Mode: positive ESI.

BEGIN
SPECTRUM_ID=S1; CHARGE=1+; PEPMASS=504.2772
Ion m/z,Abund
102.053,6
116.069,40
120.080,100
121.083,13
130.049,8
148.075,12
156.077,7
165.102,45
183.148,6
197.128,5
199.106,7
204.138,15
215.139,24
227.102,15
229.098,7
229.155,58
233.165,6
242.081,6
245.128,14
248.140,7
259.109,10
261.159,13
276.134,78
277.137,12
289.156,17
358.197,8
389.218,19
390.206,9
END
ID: C25H38N5O6+; most likely C25H37N5O6 as [M+H]+. No structure assigned. Confidence 0.93. Elutes at 5.3 min.
Fragment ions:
  102.053 C4H8NO2+
  116.069 C5H10NO2+
  130.049 C5H8NO3+
  148.075 C9H10NO+
  156.077 C6H10N3O2+
  165.102 C9H13N2O+
  183.148 C10H19N2O+
  197.128 C10H17N2O2+
  199.106 C9H15N2O3+
  204.138 C13H18NO+
  215.139 C10H19N2O3+
  227.102 C10H15N2O4+
  233.165 C14H21N2O+
  242.081 C14H12NO3+
  261.159 C15H21N2O2+
  289.156 C16H21N2O3+
  389.218 C20H29N4O4+ loss of C5H9NO2

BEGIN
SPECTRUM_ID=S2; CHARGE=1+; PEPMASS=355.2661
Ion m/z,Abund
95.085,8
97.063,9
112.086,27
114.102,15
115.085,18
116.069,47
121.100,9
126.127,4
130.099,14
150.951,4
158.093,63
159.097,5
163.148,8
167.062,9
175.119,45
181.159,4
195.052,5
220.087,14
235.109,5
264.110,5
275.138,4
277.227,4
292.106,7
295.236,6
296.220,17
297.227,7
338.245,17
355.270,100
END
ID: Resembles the [M+H]+ spectrum of Arg-C11:0 (CCCCCCCCCCC(=O)NC(CCCN=C(N)N)C(=O)O, m/z 343.2704); the precursor differs by +C. 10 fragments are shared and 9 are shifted. Formula C18H34N4O3, [M+H]+. Treat the relationship as a lead only. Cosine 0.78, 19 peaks. Elutes at 7.5 min.
Fragment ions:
  95.085 C7H11+
  112.086 C5H10N3+
  114.102 C5H12N3+
  115.085 C5H11N2O+
  116.069 C5H10NO2+
  121.100 C9H13+
  163.148 C12H19+ loss of C6H16N4O3
  175.119 C6H15N4O2+ loss of C12H20O
  181.159 C12H21O+ loss of C6H14N4O2
  277.227 C17H29N2O+ loss of CH6N2O2
  295.236 C17H31N2O2+ loss of CH4N2O
  296.220 C17H30NO3+ loss of CH5N3
  297.227 C15H29N4O2+ loss of C3H6O
  338.245 C18H32N3O3+ loss of NH3
  355.270 C18H35N4O3+ precursor

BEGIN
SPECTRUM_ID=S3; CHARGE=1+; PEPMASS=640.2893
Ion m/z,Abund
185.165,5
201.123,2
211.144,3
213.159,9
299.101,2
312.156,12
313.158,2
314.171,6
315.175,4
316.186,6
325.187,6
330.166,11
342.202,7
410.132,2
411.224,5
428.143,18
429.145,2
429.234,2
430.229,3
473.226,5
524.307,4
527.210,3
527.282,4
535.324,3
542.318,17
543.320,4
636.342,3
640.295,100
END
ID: Ion formula C30H43N5NaO9+; adduct and structure open. This ion alone may not settle the call. Confidence 0.91. Elutes at 4.6 min.
Fragment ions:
  185.165 C10H21N2O+
  640.295 C30H43N5NaO9+ precursor

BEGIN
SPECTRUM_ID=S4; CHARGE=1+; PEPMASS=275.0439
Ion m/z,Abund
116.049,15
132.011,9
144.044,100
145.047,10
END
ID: C13H11N2O3S+; most likely C13H10N2O3S as [M+H]+. No structure assigned. Confidence 0.98. Elutes at 6.5 min.
Possible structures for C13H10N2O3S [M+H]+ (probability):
  15% Indolokine A4, O=C(C1=NC(C(=O)O)CS1)c1c[nH]c2ccccc12
  85% other
Fragment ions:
  116.049 C8H6N+ loss of C5H5NO3S
  132.011 C4H6NO2S+ loss of C9H5NO
  144.044 C9H6NO+ loss of C4H5NO2S

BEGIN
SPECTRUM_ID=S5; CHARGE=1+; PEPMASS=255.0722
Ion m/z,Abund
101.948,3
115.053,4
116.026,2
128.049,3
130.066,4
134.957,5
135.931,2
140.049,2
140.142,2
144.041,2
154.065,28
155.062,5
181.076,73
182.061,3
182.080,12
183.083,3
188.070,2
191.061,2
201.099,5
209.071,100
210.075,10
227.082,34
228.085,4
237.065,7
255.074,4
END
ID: C14H11N2O3+; most likely C14H10N2O3 as [M+H]+. No structure assigned. Confidence 0.95. Elutes at 6.9 min.
Possible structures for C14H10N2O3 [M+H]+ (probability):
  15% 9H-Pyrido(3,4-b)indole-3-carboxylic acid, 1-acetyl-, CC(=O)c1nc(C(=O)O)cc2c1[nH]c1ccccc12
  10% O=C(O)c1cc2c([nH]c3ccccc32)c(C=CO)n1 (in silico)
  75% other
Fragment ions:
  130.066 C9H8N+ loss of C5H3NO3
  154.065 C11H8N+ loss of C3H3NO3
  181.076 C12H9N2+ loss of C2H2O3
  209.071 C13H9N2O+ loss of CH2O2
  227.082 C13H11N2O2+ loss of CO
  237.065 C14H9N2O2+ loss of H2O
  255.074 C14H11N2O3+ precursor

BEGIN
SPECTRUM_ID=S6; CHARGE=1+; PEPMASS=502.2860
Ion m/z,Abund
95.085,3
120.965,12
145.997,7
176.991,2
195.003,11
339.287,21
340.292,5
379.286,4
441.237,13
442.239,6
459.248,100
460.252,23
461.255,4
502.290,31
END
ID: C23H46NNaO7P+; most likely C23H46NO7P as [M+Na]+. No structure assigned. Confidence 0.99. Elutes at 10.9 min.
Fragment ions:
  145.997 C2H6NNaO3P+
  441.237 C21H39NaO6P+ loss of C2H7NO
  459.248 C21H41NaO7P+ loss of C2H5N
  502.290 C23H46NNaO7P+ precursor

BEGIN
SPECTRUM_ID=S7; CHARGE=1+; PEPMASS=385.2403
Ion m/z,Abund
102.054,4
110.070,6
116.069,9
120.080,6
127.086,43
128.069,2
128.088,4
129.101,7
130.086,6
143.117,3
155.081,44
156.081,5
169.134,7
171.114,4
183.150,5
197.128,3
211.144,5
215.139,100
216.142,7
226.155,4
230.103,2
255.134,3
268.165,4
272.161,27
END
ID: C18H33N4O5+; most likely C18H32N4O5 as [M+H]+. No structure assigned. Confidence 0.98. Elutes at 4.1 min.
Fragment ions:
  102.054 C4H8NO2+
  110.070 C5H8N3+
  116.069 C5H10NO2+
  127.086 C6H11N2O+
  129.101 C6H13N2O+
  130.086 C6H12NO2+
  155.081 C7H11N2O2+
  156.081 C11H10N+
  169.134 C9H17N2O+
  171.114 C8H15N2O2+
  183.150 C10H19N2O+
  211.144 C11H19N2O2+ loss of C7H14N2O3
  215.139 C10H19N2O3+ loss of C8H14N2O2

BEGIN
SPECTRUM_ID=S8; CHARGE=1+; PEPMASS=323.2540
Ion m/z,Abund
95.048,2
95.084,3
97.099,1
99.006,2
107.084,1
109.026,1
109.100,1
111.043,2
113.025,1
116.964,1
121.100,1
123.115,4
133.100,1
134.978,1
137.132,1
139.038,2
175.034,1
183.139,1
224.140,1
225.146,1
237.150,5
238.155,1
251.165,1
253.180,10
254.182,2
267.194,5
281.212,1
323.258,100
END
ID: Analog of Photopyrone E (CCCCCCCCCCc1c(O)cc(CC(C)C)oc1=O); mass difference +14.0157, +CH2. (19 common, 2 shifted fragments) Ion C20H35O3+, neutral C20H34O3. The scaffold is a hypothesis. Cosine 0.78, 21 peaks. Elutes at 11.7 min.
Fragment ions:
  95.048 C6H7O+
  95.084 C7H11+
  99.006 C4H3O3+
  109.026 C6H5O2+
  109.100 C8H13+
  111.043 C6H7O2+
  123.115 C9H15+
  133.100 C10H13+ loss of C10H22O3
  137.132 C10H17+ loss of C10H18O3
  139.038 C7H7O3+ loss of C13H28
  183.139 C11H19O2+ loss of C9H16O
  225.146 C13H21O3+ loss of C7H14
  237.150 C14H21O3+ loss of C6H14
  251.165 C15H23O3+ loss of C5H12
  253.180 C15H25O3+ loss of C5H10
  267.194 C16H27O3+ loss of C4H8
  281.212 C17H29O3+ loss of C3H6
  323.258 C20H35O3+ precursor

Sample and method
Sample origin: Photorhabdus or Xenorhabdus
MS platform: impact
Preparation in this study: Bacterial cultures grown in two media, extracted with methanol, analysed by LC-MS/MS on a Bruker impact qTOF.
Material: bacterial culture extract
Method: Bruker impact qTOF LC-MS/MS
Extract: methanol
Data set: PhotoXeno Thai screen
Accession: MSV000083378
